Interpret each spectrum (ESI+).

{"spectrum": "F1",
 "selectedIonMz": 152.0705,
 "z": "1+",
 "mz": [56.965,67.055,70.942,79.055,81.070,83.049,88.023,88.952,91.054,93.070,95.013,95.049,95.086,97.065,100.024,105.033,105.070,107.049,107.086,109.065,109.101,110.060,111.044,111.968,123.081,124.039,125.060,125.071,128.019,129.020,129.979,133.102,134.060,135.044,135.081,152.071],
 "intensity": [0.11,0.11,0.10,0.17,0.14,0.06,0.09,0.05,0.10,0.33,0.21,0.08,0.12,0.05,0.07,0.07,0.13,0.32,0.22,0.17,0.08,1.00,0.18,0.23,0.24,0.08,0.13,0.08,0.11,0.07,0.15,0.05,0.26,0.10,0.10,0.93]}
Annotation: Ion formula C8H10NO2+; adduct and structure open. (p = 0.99). Retention time: 118 s.
Fragment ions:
  m/z 67.055 C5H7+
  m/z 79.055 C6H7+
  m/z 81.070 C6H9+
  m/z 83.049 C5H7O+
  m/z 91.054 C7H7+
  m/z 93.070 C7H9+
  m/z 95.013 C5H3O2+
  m/z 95.049 C6H7O+
  m/z 97.065 C6H9O+
  m/z 105.033 C7H5O+
  m/z 107.049 C7H7O+
  m/z 109.065 C7H9O+
  m/z 110.060 C6H8NO+
  m/z 111.044 C6H7O2+
  m/z 124.039 C6H6NO2+
  m/z 125.060 C7H9O2+
  m/z 134.060 C8H8NO+
  m/z 135.044 C8H7O2+
  m/z 152.071 precursor
Chance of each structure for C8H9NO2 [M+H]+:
  1,2,3,6-Tetrahydrophthalimide, O=C1NC(=O)C2CC=CCC12, p=0.25
  Acetaminophen, CC(=O)Nc1ccc(O)cc1, p=0.18
  2-methyl-7,7a-dihydro-6H-1,3-benzoxazol-5-one, CC1=NC2=CC(=O)CCC2O1, p=0.03
  other, p=0.54

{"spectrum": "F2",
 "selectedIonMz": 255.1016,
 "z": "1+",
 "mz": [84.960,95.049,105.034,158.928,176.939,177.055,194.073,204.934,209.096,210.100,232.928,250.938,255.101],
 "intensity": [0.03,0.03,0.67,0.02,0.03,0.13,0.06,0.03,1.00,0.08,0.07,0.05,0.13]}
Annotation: Level 2: Ketoprofen | C16H14O3 | [M+H]+ | CC(C(=O)O)c1cccc(C(=O)c2ccccc2)c1. Retention time: 118 s.
Fragment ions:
  m/z 105.034 C7H5O+ benzoyl
  m/z 177.055 C10H9O3+
  m/z 209.096 C15H13O+
  m/z 255.101 precursor

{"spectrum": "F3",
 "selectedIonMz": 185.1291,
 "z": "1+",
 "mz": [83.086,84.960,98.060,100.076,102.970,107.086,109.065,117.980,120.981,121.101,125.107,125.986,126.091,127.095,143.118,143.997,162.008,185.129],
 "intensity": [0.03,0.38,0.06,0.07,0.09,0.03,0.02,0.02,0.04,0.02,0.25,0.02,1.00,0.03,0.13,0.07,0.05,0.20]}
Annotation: Likely formula C9H16N2O2 ([M+H]+, ion C9H17N2O2+). (p = 0.93). Retention time: 121 s.
Fragment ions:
  m/z 98.060 C5H8NO+
  m/z 100.076 C5H10NO+
  m/z 125.107 C7H13N2+
  m/z 126.091 C7H12NO+
  m/z 143.118 C7H15N2O+
  m/z 185.129 precursor
Chance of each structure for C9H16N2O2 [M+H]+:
  N-[3-(2-oxopyrrolidin-1-yl)propyl]acetamide, CC(=O)NCCCN1CCCC1=O, p=0.49
  other, p=0.51

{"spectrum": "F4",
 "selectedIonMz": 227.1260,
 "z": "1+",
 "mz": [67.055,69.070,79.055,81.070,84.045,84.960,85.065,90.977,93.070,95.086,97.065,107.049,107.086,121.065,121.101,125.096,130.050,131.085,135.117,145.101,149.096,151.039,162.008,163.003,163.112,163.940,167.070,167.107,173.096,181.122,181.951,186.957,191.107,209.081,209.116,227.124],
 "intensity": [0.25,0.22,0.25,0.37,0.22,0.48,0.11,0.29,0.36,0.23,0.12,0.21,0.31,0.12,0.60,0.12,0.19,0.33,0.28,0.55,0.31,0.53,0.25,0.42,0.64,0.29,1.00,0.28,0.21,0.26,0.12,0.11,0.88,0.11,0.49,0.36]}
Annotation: Ion formula C12H19O4+; adduct and structure open. (p = 0.92). Retention time: 124 s.
Fragment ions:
  m/z 67.055 C5H7+
  m/z 69.070 C5H9+
  m/z 79.055 C6H7+
  m/z 81.070 C6H9+
  m/z 85.065 C5H9O+
  m/z 93.070 C7H9+
  m/z 95.086 C7H11+
  m/z 97.065 C6H9O+
  m/z 107.049 C7H7O+
  m/z 107.086 C8H11+
  m/z 121.065 C8H9O+
  m/z 121.101 C9H13+
  m/z 125.096 C8H13O+
  m/z 131.085 C10H11+
  m/z 135.117 C10H15+
  m/z 145.101 C11H13+
  m/z 149.096 C10H13O+
  m/z 163.112 C11H15O+
  m/z 167.070 C9H11O3+
  m/z 167.107 C10H15O2+
  m/z 173.096 C12H13O+
  m/z 181.122 C11H17O2+
  m/z 191.107 C12H15O2+

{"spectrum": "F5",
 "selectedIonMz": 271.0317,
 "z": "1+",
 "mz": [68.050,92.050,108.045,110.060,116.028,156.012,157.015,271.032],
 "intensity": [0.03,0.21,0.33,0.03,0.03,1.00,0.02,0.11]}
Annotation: Putatively sulfamethizole (C9H10N4O2S2, [M+H]+): Cc1nnc(NS(=O)(=O)c2ccc(N)cc2)s1. (Benzenoids > Benzene and substituted derivatives). Retention time: 126 s.
Fragment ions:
  m/z 68.050 C4H6N+
  m/z 92.050 C6H6N+
  m/z 108.045 C6H6NO+
  m/z 110.060 C6H8NO+
  m/z 116.028 C3H6N3S+
  m/z 156.012 C6H6NO2S+
  m/z 271.032 precursor

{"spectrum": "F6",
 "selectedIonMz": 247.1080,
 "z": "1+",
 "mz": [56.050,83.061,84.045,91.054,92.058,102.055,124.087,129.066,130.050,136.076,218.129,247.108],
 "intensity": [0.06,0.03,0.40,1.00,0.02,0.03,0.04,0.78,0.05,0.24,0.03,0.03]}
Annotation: Neutral formula C13H14N2O3 ([M+H]+); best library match Antineoplaston A10, SMILES O=C1CCC(NC(=O)Cc2ccccc2)C(=O)N1. Belongs to Carboxylic acids and derivatives. Retention time: 127 s.
Fragment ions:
  m/z 56.050 C3H6N+
  m/z 83.061 C4H7N2+
  m/z 84.045 C4H6NO+
  m/z 91.054 C7H7+ benzyl/tropylium
  m/z 129.066 C5H9N2O2+
  m/z 136.076 C8H10NO+
  m/z 247.108 precursor

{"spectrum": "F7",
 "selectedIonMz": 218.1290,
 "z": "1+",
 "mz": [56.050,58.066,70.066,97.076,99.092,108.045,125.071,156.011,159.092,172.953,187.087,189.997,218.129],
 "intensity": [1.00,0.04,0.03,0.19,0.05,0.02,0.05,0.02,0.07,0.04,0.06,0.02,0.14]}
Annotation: [M+H]+ of C12H15N3O. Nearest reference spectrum Noramidopyrine, c1ccc(-n2c(=O)c(NC)c(C)n2C)cc1; the fit is partial, so an isomer is as likely. Retention time: 127 s.
Fragment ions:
  m/z 56.050 C3H6N+
  m/z 58.066 C3H8N+
  m/z 70.066 C4H8N+
  m/z 97.076 C5H9N2+
  m/z 159.092 C10H11N2+
  m/z 218.129 precursor

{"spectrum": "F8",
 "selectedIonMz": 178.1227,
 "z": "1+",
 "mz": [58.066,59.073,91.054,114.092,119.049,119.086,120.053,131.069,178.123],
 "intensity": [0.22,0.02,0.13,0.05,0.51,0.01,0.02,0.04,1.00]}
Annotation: Ion formula C11H16NO+; adduct and structure open. (p = 1.00). Retention time: 128 s.
Fragment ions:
  m/z 58.066 C3H8N+
  m/z 91.054 C7H7+
  m/z 114.092 C6H12NO+
  m/z 119.049 C8H7O+
  m/z 178.123 precursor
Chance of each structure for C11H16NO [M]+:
  (3-formylphenyl)methyl-trimethylazanium, C[N+](C)(C)Cc1cccc(C=O)c1, p=0.30
  (2-formylphenyl)methyl-trimethylazanium, C[N+](C)(C)Cc1ccccc1C=O, p=0.27
  trimethyl(phenacyl)azanium, C[N+](C)(C)CC(=O)c1ccccc1, p=0.16
  (4-formylphenyl)methyl-trimethylazanium, C[N+](C)(C)Cc1ccc(C=O)cc1, p=0.04
  other, p=0.23

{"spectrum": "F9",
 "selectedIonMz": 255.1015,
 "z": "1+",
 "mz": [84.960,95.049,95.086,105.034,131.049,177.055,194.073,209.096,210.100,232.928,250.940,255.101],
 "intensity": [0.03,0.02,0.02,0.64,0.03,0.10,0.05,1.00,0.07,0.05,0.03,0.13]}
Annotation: C16H14O3, seen as [M+H]+. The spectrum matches Ketoprofen, CC(C(=O)O)c1cccc(C(=O)c2ccccc2)c1 (MSI level 2). Retention time: 130 s.
Fragment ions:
  m/z 105.034 C7H5O+ benzoyl
  m/z 131.049 C9H7O+
  m/z 177.055 C10H9O3+
  m/z 209.096 C15H13O+
  m/z 255.101 precursor

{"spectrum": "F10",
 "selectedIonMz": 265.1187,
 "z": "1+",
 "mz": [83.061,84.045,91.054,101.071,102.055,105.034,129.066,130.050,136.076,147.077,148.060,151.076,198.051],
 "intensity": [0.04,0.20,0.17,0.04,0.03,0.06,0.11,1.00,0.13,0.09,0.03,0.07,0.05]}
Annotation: Neutral formula C13H16N2O4 ([M+H]+); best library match Phenylacetylglutamine, SMILES NC(=O)CCC(NC(=O)Cc1ccccc1)C(=O)O. Retention time: 130 s.
Fragment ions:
  m/z 83.061 C4H7N2+
  m/z 84.045 C4H6NO+
  m/z 91.054 C7H7+ benzyl/tropylium
  m/z 101.071 C4H9N2O+
  m/z 102.055 C4H8NO2+
  m/z 129.066 C5H9N2O2+
  m/z 130.050 C5H8NO3+
  m/z 136.076 C8H10NO+
  m/z 147.077 C5H11N2O3+

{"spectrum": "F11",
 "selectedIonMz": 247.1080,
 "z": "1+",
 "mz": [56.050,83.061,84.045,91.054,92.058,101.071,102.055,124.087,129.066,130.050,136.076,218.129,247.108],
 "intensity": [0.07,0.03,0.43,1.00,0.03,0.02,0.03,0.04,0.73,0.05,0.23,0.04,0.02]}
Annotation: Level 2: Antineoplaston A10 | C13H14N2O3 | [M+H]+ | O=C1CCC(NC(=O)Cc2ccccc2)C(=O)N1. Retention time: 137 s.
Fragment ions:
  m/z 56.050 C3H6N+
  m/z 83.061 C4H7N2+
  m/z 84.045 C4H6NO+
  m/z 91.054 C7H7+ benzyl/tropylium
  m/z 101.071 C4H9N2O+
  m/z 129.066 C5H9N2O2+
  m/z 136.076 C8H10NO+
  m/z 247.108 precursor

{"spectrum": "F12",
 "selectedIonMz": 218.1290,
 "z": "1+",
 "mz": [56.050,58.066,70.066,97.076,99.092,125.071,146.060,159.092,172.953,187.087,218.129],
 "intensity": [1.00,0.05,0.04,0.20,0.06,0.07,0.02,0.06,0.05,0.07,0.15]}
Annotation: Noramidopyrine, C12H15N3O, [M+H]+, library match (level 2). SMILES CNc1c(C)n(C)n(-c2ccccc2)c1=O. Retention time: 138 s.
Fragment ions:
  m/z 56.050 C3H6N+
  m/z 58.066 C3H8N+
  m/z 70.066 C4H8N+
  m/z 97.076 C5H9N2+
  m/z 159.092 C10H11N2+
  m/z 218.129 precursor

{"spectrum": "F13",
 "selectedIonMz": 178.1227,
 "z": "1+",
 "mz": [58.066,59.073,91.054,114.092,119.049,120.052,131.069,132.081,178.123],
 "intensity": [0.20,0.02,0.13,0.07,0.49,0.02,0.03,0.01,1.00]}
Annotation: Ion formula C11H16NO+; adduct and structure open. (p = 1.00). Retention time: 138 s.
Fragment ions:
  m/z 58.066 C3H8N+
  m/z 91.054 C7H7+
  m/z 114.092 C6H12NO+
  m/z 119.049 C8H7O+
  m/z 178.123 precursor
Chance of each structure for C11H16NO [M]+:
  (3-formylphenyl)methyl-trimethylazanium, C[N+](C)(C)Cc1cccc(C=O)c1, p=0.30
  (2-formylphenyl)methyl-trimethylazanium, C[N+](C)(C)Cc1ccccc1C=O, p=0.27
  trimethyl(phenacyl)azanium, C[N+](C)(C)CC(=O)c1ccccc1, p=0.16
  (4-formylphenyl)methyl-trimethylazanium, C[N+](C)(C)Cc1ccc(C=O)cc1, p=0.04
  other, p=0.23

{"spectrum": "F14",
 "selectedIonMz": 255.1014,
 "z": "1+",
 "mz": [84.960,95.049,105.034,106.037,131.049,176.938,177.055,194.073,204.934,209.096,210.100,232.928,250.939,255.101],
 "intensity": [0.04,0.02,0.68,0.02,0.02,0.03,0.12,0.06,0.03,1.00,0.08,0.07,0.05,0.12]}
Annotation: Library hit: Ketoprofen; C16H14O3; [M+H]+; CC(C(=O)O)c1cccc(C(=O)c2ccccc2)c1. Belongs to Benzene and substituted derivatives. Retention time: 140 s.
Fragment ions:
  m/z 105.034 C7H5O+ benzoyl
  m/z 131.049 C9H7O+
  m/z 177.055 C10H9O3+
  m/z 209.096 C15H13O+
  m/z 255.101 precursor

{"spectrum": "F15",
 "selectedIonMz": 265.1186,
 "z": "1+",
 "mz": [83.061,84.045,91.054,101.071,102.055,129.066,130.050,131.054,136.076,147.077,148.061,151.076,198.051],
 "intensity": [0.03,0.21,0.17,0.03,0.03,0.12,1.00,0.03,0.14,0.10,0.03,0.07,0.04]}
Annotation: Phenylacetylglutamine, C13H16N2O4, [M+H]+, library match (level 2). SMILES NC(=O)CCC(NC(=O)Cc1ccccc1)C(=O)O. Retention time: 140 s.
Fragment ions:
  m/z 83.061 C4H7N2+
  m/z 84.045 C4H6NO+
  m/z 91.054 C7H7+ benzyl/tropylium
  m/z 101.071 C4H9N2O+
  m/z 102.055 C4H8NO2+
  m/z 129.066 C5H9N2O2+
  m/z 130.050 C5H8NO3+
  m/z 136.076 C8H10NO+
  m/z 147.077 C5H11N2O3+

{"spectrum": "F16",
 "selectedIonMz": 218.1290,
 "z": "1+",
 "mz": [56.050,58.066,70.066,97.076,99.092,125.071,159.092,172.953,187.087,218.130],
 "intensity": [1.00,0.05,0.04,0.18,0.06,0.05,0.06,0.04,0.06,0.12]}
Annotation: Neutral formula C12H15N3O ([M+H]+); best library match Noramidopyrine, SMILES CNc1c(C)n(C)n(-c2ccccc2)c1=O. Retention time: 148 s.
Fragment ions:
  m/z 56.050 C3H6N+
  m/z 58.066 C3H8N+
  m/z 70.066 C4H8N+
  m/z 97.076 C5H9N2+
  m/z 159.092 C10H11N2+
  m/z 218.130 precursor

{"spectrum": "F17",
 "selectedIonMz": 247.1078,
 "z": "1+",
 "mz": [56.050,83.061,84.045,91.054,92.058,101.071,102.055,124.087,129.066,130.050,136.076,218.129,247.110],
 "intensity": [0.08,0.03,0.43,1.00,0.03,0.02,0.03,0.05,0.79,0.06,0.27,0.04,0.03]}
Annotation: Antineoplaston A10, C13H14N2O3, [M+H]+, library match (level 2). SMILES O=C1CCC(NC(=O)Cc2ccccc2)C(=O)N1. Class: Carboxylic acids and derivatives. Retention time: 149 s.
Fragment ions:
  m/z 56.050 C3H6N+
  m/z 83.061 C4H7N2+
  m/z 84.045 C4H6NO+
  m/z 91.054 C7H7+ benzyl/tropylium
  m/z 101.071 C4H9N2O+
  m/z 129.066 C5H9N2O2+
  m/z 136.076 C8H10NO+
  m/z 247.110 precursor

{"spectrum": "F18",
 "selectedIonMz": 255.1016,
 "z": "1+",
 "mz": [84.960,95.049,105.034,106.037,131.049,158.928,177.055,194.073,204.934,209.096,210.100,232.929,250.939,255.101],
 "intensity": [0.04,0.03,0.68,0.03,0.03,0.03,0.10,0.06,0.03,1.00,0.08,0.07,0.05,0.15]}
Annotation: Level 2: Ketoprofen | C16H14O3 | [M+H]+ | CC(C(=O)O)c1cccc(C(=O)c2ccccc2)c1. Compound class: Benzene and substituted derivatives. Retention time: 151 s.
Fragment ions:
  m/z 105.034 C7H5O+ benzoyl
  m/z 131.049 C9H7O+
  m/z 177.055 C10H9O3+
  m/z 209.096 C15H13O+
  m/z 255.101 precursor

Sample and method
Mass spectrometer: Q Exactive
Method: C18 positive ESI, Q Exactive
Run type: blank
Title: Amerindians UrbanizationGradient
Repository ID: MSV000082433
